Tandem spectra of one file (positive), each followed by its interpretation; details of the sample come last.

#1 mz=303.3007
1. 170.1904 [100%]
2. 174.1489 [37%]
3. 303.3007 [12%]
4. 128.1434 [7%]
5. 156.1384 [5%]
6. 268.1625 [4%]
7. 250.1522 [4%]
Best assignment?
Fragments: 174.1489 C9H20NO2+, 170.1904 C11H24N+, 156.1384 C9H18NO+, 128.1434 C8H18N+. Likely formula C17H38N2O2 ([M+H]+, ion C17H39N2O2+). Likely class: Organonitrogen compounds. Confidence 0.94. It comes off at 5.2 min.
Candidates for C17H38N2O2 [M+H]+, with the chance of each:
  CCCCN(CCCC)CC(C)N(CC(C)O)CC(C)O (0.11)
  CCCCN(CCCC)C(C)CN(CC(C)O)CC(C)O (0.03)
  CCCCN(CCCC)C(CC)N(CC(C)O)CC(C)O (in silico) (0.03)
  CCCCN(CCCC)CCCN(CC(C)O)CC(C)O (0.03)
  none of these (0.80)

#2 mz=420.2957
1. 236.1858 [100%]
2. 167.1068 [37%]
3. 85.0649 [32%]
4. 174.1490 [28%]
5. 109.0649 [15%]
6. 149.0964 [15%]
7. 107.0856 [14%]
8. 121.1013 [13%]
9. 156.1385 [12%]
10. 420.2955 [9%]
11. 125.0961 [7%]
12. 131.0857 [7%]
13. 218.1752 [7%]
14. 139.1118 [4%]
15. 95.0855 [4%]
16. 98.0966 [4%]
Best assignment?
Main product ions: 236.1858 C11H26NO4+, 167.1068 C10H15O2+. Composition C21H42NO7+; not identified further. Confidence 0.98. It comes off at 3.8 min.

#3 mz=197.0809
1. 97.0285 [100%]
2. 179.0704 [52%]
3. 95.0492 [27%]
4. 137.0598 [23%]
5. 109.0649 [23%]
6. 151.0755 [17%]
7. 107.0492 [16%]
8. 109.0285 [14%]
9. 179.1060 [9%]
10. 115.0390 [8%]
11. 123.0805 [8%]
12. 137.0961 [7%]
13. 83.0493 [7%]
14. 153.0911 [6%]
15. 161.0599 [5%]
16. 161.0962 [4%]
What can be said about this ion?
Assigned ions: 179.0704 C10H11O3+, 97.0285 C5H5O2+. Composition C10H13O4+; not identified further. Confidence 1.00. It comes off at 4.0 min.

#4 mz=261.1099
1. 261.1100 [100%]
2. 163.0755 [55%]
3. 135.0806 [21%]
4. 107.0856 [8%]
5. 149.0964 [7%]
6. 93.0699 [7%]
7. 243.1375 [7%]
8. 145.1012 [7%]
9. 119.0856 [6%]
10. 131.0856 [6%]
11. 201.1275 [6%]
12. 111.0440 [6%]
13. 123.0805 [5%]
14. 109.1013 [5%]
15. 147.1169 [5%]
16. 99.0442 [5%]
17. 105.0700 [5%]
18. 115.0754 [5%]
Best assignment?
Likely formula C13H18O4 ([M+Na]+, ion C13H18NaO4+). Likely class: Benzene and substituted derivatives. Another ion of the same compound would help confirm this. Confidence 0.92. It comes off at 7.3 min.

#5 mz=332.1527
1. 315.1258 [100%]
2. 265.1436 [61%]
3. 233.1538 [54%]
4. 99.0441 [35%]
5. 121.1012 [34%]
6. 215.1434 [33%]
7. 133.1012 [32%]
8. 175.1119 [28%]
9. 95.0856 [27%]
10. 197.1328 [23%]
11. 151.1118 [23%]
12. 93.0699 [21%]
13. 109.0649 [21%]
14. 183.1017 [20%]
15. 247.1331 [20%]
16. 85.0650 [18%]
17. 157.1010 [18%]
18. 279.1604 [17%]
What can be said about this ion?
Main product ions: 315.1258 C15H23O5S+, 265.1436 C15H21O4+, 233.1538 C15H21O2+, 175.1119 C12H15O+, 99.0441 C5H7O2+, 95.0856 C7H11+. Tentative composition C15H26NO5S+. Confidence 0.88. It comes off at 5.5 min.

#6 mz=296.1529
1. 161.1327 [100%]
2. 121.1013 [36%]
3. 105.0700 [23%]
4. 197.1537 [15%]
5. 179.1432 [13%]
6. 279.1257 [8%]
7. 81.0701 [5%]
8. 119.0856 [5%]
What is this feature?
Main product ions: 161.1327 C12H17+, 105.0700 C8H9+. Tentative composition C12H26NO5S+. Confidence 0.55. It comes off at 3.7 min.

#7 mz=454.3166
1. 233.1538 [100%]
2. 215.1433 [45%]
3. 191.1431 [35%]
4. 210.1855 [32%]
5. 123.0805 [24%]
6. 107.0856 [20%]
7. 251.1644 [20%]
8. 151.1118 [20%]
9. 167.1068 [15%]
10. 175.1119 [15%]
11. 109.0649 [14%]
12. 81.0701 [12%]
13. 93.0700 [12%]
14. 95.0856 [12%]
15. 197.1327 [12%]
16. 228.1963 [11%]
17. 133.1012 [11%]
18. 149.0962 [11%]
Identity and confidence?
Fragments: 233.1538 C15H21O2+, 215.1433 C15H19O+, 191.1431 C13H19O+. Composition C25H44NO6+; not identified further. Confidence 0.97. It comes off at 10.2 min.

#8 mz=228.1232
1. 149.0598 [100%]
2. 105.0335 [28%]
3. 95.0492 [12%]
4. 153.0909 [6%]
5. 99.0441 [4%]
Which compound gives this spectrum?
Peaks explained: 149.0598 C9H9O2+, 105.0335 C7H5O+. Composition C11H18NO4+; not identified further. Likely class: Benzene and substituted derivatives. Confidence 1.00. It comes off at 5.8 min.

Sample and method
Source given for the study: environmental samples
Acquired on: Q Exactive
Study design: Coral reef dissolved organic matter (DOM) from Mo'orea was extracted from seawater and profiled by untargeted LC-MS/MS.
Setting: coral reef, Mo'orea
Method: Q Exactive LC-MS/MS, PPL extract
Material: seawater DOM (PPL extract)
Study: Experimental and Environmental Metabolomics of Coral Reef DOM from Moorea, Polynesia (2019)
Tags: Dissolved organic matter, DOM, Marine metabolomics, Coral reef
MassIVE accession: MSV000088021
